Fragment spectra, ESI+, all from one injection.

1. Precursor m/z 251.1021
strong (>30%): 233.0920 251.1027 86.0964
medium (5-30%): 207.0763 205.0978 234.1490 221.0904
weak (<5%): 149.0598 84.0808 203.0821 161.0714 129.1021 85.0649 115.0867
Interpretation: The ion is C12H15N2O4+. Estimated probability 0.96. Retention 161 s.
Fragment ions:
84.0808 C5H10N+
149.0598 C9H9O2+
205.0978 C11H13N2O2+ (loss of CH2O2)
207.0763 C10H11N2O3+ (loss of C2H4O)
233.0920 C12H13N2O3+ (loss of H2O)
251.1027 C12H15N2O4+ (precursor)

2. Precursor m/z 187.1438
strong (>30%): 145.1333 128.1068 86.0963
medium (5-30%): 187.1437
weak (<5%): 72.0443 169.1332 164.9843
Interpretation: Putatively N-(5-acetamidopentyl)acetamide (C9H18N2O2, [M+H]+): CC(=O)NCCCCCNC(C)=O. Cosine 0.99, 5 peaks. Retention 149 s.
Fragment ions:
72.0443 C3H6NO+
86.0963 C5H12N+
128.1068 C7H14NO+ (piece *CCCCCNC(C)=O)
145.1333 C7H17N2O+ (loss of C2H2O)
169.1332 C9H17N2O+ (loss of H2O)
187.1437 C9H19N2O2+ (precursor)

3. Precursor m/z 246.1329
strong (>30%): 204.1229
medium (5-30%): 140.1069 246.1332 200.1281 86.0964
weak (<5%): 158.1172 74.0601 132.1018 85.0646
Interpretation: Ion C11H20NO5+, likely [M+H]+ of C11H19NO5; structure open. Estimated probability 0.86. Retention 152 s.
Fragment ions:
74.0601 C3H8NO+
86.0964 C5H12N+
140.1069 C8H14NO+
158.1172 C8H16NO2+ (loss of C3H4O3)
200.1281 C10H18NO3+ (loss of CH2O2)
204.1229 C9H18NO4+ (loss of C2H2O)
246.1332 C11H20NO5+ (precursor)

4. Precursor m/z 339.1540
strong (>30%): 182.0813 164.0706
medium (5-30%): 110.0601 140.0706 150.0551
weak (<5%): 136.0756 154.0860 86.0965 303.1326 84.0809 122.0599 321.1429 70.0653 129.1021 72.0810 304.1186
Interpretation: The ion is C16H23N2O6+. Estimated probability 0.97. Retention 161 s.
Fragment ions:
86.0965 C5H12N+
110.0601 C6H8NO+
136.0756 C8H10NO+
140.0706 C7H10NO2+
150.0551 C8H8NO2+
154.0860 C8H12NO2+
164.0706 C9H10NO2+
182.0813 C9H12NO3+

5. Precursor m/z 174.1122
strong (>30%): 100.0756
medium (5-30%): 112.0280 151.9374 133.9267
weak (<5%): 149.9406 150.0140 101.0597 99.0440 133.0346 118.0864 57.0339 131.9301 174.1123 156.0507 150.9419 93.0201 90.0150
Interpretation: Ion C8H16NO3+, likely [M+H]+ of C8H15NO3; structure open. Estimated probability 0.93. Retention 162 s.
Fragment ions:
100.0756 C5H10NO+ (loss of C3H6O2)
174.1123 C8H16NO3+ (precursor)

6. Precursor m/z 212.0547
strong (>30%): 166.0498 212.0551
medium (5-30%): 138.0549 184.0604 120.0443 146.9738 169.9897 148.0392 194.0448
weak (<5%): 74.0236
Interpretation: Tentative composition C9H10NO5+. Estimated probability 0.80. Retention 151 s.
Ranked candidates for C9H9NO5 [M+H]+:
Betalamic acid, O=CC=C1C=C(C(=O)O)NC(C(=O)O)C1 0.16
O=CC(C(=O)O)=C1C=CNC(C(=O)O)C1 0.12
O=C(O)C(=O)C=CC1=CNC(C(=O)O)C1 0.12
something else 0.60
Fragment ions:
120.0443 C7H6NO+ (loss of C2H4O4)
138.0549 C7H8NO2+ (loss of C2H2O3)
148.0392 C8H6NO2+ (loss of CH2O2 + H2O)
166.0498 C8H8NO3+ (loss of CH2O2)
184.0604 C8H10NO4+ (loss of CO)
194.0448 C9H8NO4+ (loss of H2O)
212.0551 C9H10NO5+ (precursor)

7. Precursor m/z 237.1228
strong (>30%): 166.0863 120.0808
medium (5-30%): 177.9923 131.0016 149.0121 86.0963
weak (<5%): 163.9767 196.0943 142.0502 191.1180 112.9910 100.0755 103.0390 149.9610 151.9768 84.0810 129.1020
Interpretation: Ion C12H17N2O3+, likely [M+H]+ of C12H16N2O3; structure open. Likely class: Carboxylic acids and derivatives. Estimated probability 0.95. Retention 161 s.
Ranked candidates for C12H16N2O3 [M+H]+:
Ala-phe, CC(N)C(=O)NC(Cc1ccccc1)C(=O)O 0.29
something else 0.71
Fragment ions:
86.0963 C5H12N+
120.0808 C8H10N+
142.0502 C6H8NO3+ (loss of C6H9N)
166.0863 C9H12NO2+ (loss of C3H5NO)
191.1180 C11H15N2O+ (loss of CH2O2)

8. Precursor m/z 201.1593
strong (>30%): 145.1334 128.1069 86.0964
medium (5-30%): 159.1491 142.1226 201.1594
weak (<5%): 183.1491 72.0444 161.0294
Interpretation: [M+H]+ of C10H20N2O2; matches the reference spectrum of CCC(=O)NCCCCCNC(C)=O. Retention 168 s.
Fragment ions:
72.0444 C3H6NO+
86.0964 C5H12N+
128.1069 C7H14NO+ (loss of C3H7NO)
142.1226 C8H16NO+ (piece *CCCCCNC(=O)CC)
145.1334 C7H17N2O+ (piece *NCCCCCNC(C)=O)
159.1491 C8H19N2O+ (loss of C2H2O)
183.1491 C10H19N2O+ (loss of H2O)
201.1594 C10H21N2O2+ (precursor)

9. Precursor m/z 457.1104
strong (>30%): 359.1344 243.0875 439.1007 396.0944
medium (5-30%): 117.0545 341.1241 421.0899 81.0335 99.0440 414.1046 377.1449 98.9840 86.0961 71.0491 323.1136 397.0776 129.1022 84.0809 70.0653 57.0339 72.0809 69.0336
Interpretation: [M+H]+, C17H21N4O9P, Cc1cc2nc3c(=O)[nH]c(=O)nc-3n(CC(O)C(O)C(O)COP(=O)(O)O)c2cc1C, flavin mononucleotide [level 2]. Retention 169 s.
Fragment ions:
57.0339 C3H5O+
69.0336 C4H5O+
71.0491 C4H7O+
81.0335 C5H5O+
98.9840 H4O4P+
99.0440 C5H7O2+
117.0545 C5H9O3+
243.0875 C12H11N4O2+ (piece *n1c2nc(=O)[nH]c(=O)c-2nc2cc(C)c(C)cc21)
359.1344 C17H19N4O5+ (loss of H3PO4)
377.1449 C17H21N4O6+ (loss of HPO3)
396.0944 C16H19N3O7P+ (loss of CH3NO2)
414.1046 C16H21N3O8P+ (loss of HNCO)
421.0899 C17H18N4O7P+ (loss of 2 H2O)
439.1007 C17H20N4O8P+ (loss of H2O)

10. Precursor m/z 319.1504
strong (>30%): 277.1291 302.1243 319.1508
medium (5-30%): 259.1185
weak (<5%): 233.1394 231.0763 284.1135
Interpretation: Tentative composition C14H19N6O3+. Estimated probability 0.77. Retention 164 s.
Fragment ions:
233.1394 C12H17N4O+ (loss of C2H2N2O2)
259.1185 C13H15N4O2+ (loss of CH4N2O)
277.1291 C13H17N4O3+ (loss of CH2N2)
302.1243 C14H16N5O3+ (loss of NH3)
319.1508 C14H19N6O3+ (precursor)

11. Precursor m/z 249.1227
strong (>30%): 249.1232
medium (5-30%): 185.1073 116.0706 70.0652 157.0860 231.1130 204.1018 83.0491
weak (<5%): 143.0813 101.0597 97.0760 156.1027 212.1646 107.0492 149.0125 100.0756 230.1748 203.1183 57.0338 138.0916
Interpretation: Tentative composition C13H17N2O3+. Estimated probability 0.59. Retention 171 s.
Fragment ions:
70.0652 C4H8N+
83.0491 C5H7O+
97.0760 C5H9N2+
100.0756 C5H10NO+
101.0597 C5H9O2+
107.0492 C7H7O+
116.0706 C5H10NO2+
143.0813 C6H11N2O2+
156.1027 C8H14NO2+ (loss of C5H3NO)
157.0860 C8H13O3+ (loss of C5H4N2)
185.1073 C12H13N2+ (loss of CH2O2 + H2O)
204.1018 C12H14NO2+ (loss of CH3NO)
231.1130 C13H15N2O2+ (loss of H2O)
249.1232 C13H17N2O3+ (precursor)

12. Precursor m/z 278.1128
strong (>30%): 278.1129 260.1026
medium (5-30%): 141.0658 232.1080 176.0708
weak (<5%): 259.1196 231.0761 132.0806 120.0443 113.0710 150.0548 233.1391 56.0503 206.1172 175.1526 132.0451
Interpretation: Ion C13H16N3O4+, likely [M+H]+ of C13H15N3O4; structure open. Estimated probability 0.84. Retention 165 s.
Fragment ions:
120.0443 C7H6NO+
132.0806 C9H10N+
141.0658 C6H9N2O2+
176.0708 C10H10NO2+
231.0761 C12H11N2O3+ (loss of CH5NO)
232.1080 C12H14N3O2+ (loss of CH2O2)
260.1026 C13H14N3O3+ (loss of H2O)
278.1129 C13H16N3O4+ (precursor)

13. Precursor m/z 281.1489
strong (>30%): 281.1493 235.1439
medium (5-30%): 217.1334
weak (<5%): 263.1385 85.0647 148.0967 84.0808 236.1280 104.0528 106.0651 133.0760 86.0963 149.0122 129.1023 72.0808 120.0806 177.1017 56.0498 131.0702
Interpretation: Ion C14H21N2O4+, likely [M+H]+ of C14H20N2O4; structure open. Estimated probability 0.94. Retention 153 s.
Ranked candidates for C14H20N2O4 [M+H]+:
CCC(C)C(N=Cc1c(CO)cnc(C)c1O)C(=O)O 0.09
6-amino-2-[[carboxy(phenyl)methyl]amino]hexanoic acid, NCCCCC(NC(C(=O)O)c1ccccc1)C(=O)O 0.08
something else 0.83
Fragment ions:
84.0808 C5H10N+
85.0647 C5H9O+
86.0963 C5H12N+
106.0651 C7H8N+
133.0760 C8H9N2+
148.0967 C6H14NO3+
217.1334 C13H17N2O+ (loss of CH2O2 + H2O)
235.1439 C13H19N2O2+ (loss of CH2O2)
236.1280 C13H18NO3+ (loss of CH3NO)
263.1385 C14H19N2O3+ (loss of H2O)
281.1493 C14H21N2O4+ (precursor)

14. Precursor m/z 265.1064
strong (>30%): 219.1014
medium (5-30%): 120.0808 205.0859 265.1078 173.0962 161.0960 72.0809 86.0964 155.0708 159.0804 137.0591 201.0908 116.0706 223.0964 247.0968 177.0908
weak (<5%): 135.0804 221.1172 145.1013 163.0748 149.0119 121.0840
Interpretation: C14H17O5+ fits the precursor and fragments; [M+H]+ of C14H16O5. Structure not assigned. Retention 171 s.
Fragment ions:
135.0804 C9H11O+
137.0591 C8H9O2+
155.0708 C8H11O3+
159.0804 C11H11O+
161.0960 C11H13O+
173.0962 C12H13O+ (loss of C2H4O4)
177.0908 C11H13O2+ (loss of C3H4O3)
201.0908 C13H13O2+ (loss of CH2O2 + H2O)
205.0859 C12H13O3+ (loss of C2H4O2)
219.1014 C13H15O3+ (loss of CH2O2)
223.0964 C12H15O4+ (loss of C2H2O)
247.0968 C14H15O4+ (loss of H2O)
265.1078 C14H17O5+ (precursor)

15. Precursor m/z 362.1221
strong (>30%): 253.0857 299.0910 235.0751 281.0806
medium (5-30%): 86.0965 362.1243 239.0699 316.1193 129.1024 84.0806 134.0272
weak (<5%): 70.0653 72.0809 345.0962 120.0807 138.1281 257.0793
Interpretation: The ion is C18H20NO7+. Estimated probability 1.00. Retention 172 s.
Fragment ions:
70.0653 C4H8N+
72.0809 C4H10N+
84.0806 C5H10N+
86.0965 C5H12N+
120.0807 C8H10N+
235.0751 C16H11O2+
239.0699 C15H11O3+
253.0857 C16H13O3+
281.0806 C17H13O4+ (loss of CH7NO3)
299.0910 C17H15O5+ (loss of CH5NO2)
345.0962 C18H17O7+ (loss of NH3)
362.1243 C18H20NO7+ (precursor)

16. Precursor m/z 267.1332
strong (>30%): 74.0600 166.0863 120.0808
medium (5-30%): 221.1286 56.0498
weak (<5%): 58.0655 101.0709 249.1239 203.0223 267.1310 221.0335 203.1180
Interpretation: Neutral formula C13H18N2O4 ([M+H]+); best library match H-Thr-Phe-OH, SMILES c1cccc(CC(NC(=O)C(N)C(C)O)C(=O)O)c1. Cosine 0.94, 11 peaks. Retention 159 s.
Fragment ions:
56.0498 C3H6N+
58.0655 C3H8N+
74.0600 C3H8NO+
101.0709 C4H9N2O+
120.0808 C8H10N+ phenylalanine immonium
166.0863 C9H12NO2+ (piece *NC(Cc1ccccc1)C(=O)O)
203.1180 C12H15N2O+ (loss of CH2O2 + H2O)
221.1286 C12H17N2O2+ (loss of CH2O2)
249.1239 C13H17N2O3+ (loss of H2O)
267.1310 C13H19N2O4+ (precursor)

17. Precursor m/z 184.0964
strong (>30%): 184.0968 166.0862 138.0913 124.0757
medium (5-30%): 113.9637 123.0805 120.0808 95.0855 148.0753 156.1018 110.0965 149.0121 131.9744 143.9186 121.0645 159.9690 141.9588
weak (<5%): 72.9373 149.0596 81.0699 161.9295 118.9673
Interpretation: Ion C9H14NO3+, likely [M+H]+ of C9H13NO3; structure open. Estimated probability 0.87. Retention 169 s.
Fragment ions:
81.0699 C6H9+
95.0855 C7H11+ (loss of C2H3NO3)
110.0965 C7H12N+ (loss of C2H2O3)
120.0808 C8H10N+ (loss of CH2O2 + H2O)
121.0645 C8H9O+ (loss of CH5NO2)
123.0805 C8H11O+ (loss of CH3NO2)
124.0757 C7H10NO+ (loss of C2H4O2)
138.0913 C8H12NO+ (loss of CH2O2)
148.0753 C9H10NO+ (loss of 2 H2O)
149.0596 C9H9O2+ (loss of H2O + NH3)
156.1018 C8H14NO2+ (loss of CO)
166.0862 C9H12NO2+ (loss of H2O)
184.0968 C9H14NO3+ (precursor)

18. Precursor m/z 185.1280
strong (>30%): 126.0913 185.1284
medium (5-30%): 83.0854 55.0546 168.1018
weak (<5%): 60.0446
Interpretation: The ion is C9H17N2O2+. Estimated probability 0.94. Retention 178 s.
Fragment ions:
55.0546 C4H7+
83.0854 C6H11+
126.0913 C7H12NO+ (loss of C2H5NO)
168.1018 C9H14NO2+ (loss of NH3)
185.1284 C9H17N2O2+ (precursor)

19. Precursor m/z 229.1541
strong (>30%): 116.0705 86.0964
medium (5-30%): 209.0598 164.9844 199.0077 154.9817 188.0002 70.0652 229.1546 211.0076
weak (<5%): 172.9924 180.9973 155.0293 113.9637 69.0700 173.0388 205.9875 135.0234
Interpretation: Ion C11H21N2O3+, likely [M+H]+ of C11H20N2O3; structure open. Estimated probability 0.99. Retention 151 s.
Ranked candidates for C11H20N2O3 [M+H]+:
Leucylproline, CC(C)CC(N)C(=O)N1CCCC1C(=O)O 0.18
H-Ile-Pro-OH, CCC(C)C(N)C(=O)N1CCCC1C(=O)O 0.12
something else 0.70
Fragment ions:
70.0652 C4H8N+
86.0964 C5H12N+
116.0705 C5H10NO2+
229.1546 C11H21N2O3+ (precursor)

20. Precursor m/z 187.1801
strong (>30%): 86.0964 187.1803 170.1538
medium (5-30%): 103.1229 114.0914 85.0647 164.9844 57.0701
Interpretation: Ion C10H23N2O+, likely [M+H]+ of C10H22N2O; structure open. Estimated probability 0.99. Retention 162 s.
Ranked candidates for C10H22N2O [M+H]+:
C5:0 Cadaverine, CCCCC(=O)NCCCCCN (in silico) 0.06
N-(5-aminopentyl)-3-methylbutanamide, CC(C)CC(=O)NCCCCCN (in silico) 0.05
something else 0.89
Fragment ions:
57.0701 C4H9+
85.0647 C5H9O+
86.0964 C5H12N+
103.1229 C5H15N2+ (loss of C5H8O)
114.0914 C6H12NO+ (loss of C4H11N)
170.1538 C10H20NO+ (loss of NH3)
187.1803 C10H23N2O+ (precursor)

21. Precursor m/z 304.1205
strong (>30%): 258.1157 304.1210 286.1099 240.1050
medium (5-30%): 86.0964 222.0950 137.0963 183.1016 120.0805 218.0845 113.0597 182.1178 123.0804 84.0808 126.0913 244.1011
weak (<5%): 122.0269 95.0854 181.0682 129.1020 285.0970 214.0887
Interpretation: The ion is C13H22NO5S+. Estimated probability 1.00. Retention 170 s.
Fragment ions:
84.0808 C5H10N+
86.0964 C5H12N+
113.0597 C6H9O2+
120.0805 C8H10N+
123.0804 C8H11O+
126.0913 C7H12NO+
137.0963 C9H13O+
182.1178 C10H16NO2+
183.1016 C10H15O3+
218.0845 C9H16NO3S+ (loss of C4H6O2)
222.0950 C12H16NOS+ (loss of CH6O4)
240.1050 C12H18NO2S+ (loss of CH2O2 + H2O)
258.1157 C12H20NO3S+ (loss of CH2O2)
286.1099 C13H20NO4S+ (loss of H2O)
304.1210 C13H22NO5S+ (precursor)

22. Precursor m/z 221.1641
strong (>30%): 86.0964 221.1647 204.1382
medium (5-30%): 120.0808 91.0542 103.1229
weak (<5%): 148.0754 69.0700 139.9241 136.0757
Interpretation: Ion C13H21N2O+, likely [M+H]+ of C13H20N2O; structure open. Likely class: Benzene and substituted derivatives. Estimated probability 0.99. Retention 176 s.
Ranked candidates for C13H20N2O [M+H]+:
N-(5-aminopentyl)-2-phenylacetamide, NCCCCCNC(=O)Cc1ccccc1 (in silico) 0.23
something else 0.77
Fragment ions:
86.0964 C5H12N+
91.0542 C7H7+
103.1229 C5H15N2+
120.0808 C8H10N+
148.0754 C9H10NO+ (loss of C4H11N)
204.1382 C13H18NO+ (loss of NH3)
221.1647 C13H21N2O+ (precursor)

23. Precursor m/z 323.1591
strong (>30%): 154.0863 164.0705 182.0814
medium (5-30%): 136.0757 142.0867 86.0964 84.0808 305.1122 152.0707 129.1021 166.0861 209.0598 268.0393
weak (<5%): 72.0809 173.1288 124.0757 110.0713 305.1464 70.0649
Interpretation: The ion is C16H23N2O5+. Estimated probability 0.95. Retention 175 s.
Fragment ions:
84.0808 C5H10N+
86.0964 C5H12N+
129.1021 C6H13N2O+
136.0757 C8H10NO+
142.0867 C7H12NO2+
152.0707 C8H10NO2+
154.0863 C8H12NO2+
164.0705 C9H10NO2+
166.0861 C9H12NO2+
182.0814 C9H12NO3+
209.0598 C14H9O2+

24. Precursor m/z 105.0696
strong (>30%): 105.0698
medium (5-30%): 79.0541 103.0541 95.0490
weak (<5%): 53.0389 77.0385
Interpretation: The ion is C8H9+. Estimated probability 1.00. Retention 152 s.
Fragment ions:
53.0389 C4H5+ (loss of C4H4)
79.0541 C6H7+ (loss of C2H2)
105.0698 C8H9+ (precursor)

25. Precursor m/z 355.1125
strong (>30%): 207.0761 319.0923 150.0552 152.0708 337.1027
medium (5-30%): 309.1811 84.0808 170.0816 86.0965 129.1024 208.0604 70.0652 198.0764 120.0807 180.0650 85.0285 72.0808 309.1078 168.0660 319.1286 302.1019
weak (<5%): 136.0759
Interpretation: Best formula C15H18N2O8 as [M+H]+; not identified further. Retention 149 s.
Fragment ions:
70.0652 C4H8N+
72.0808 C4H10N+
84.0808 C5H10N+
85.0285 C4H5O2+
86.0965 C5H12N+
120.0807 C8H10N+
129.1024 C6H13N2O+
136.0759 C8H10NO+
150.0552 C8H8NO2+
152.0708 C8H10NO2+
168.0660 C8H10NO3+
170.0816 C8H12NO3+
180.0650 C9H10NO3+
198.0764 C9H12NO4+
207.0761 C10H11N2O3+
208.0604 C10H10NO4+
309.1078 C14H17N2O6+ (loss of CH2O2)
319.0923 C15H15N2O6+ (loss of 2 H2O)
337.1027 C15H17N2O7+ (loss of H2O)

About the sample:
Sample origin: Mandrillus sphinx
Acquired on: Q Exactive
Study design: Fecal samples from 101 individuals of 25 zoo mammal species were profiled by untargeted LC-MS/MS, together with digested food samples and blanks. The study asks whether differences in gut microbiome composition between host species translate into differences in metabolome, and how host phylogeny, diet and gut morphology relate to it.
Method: LC-MS/MS, Q Exactive, DDA
Extract: 50% methanol
Material: feces
Title: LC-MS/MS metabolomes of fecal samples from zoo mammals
Tags: Feces
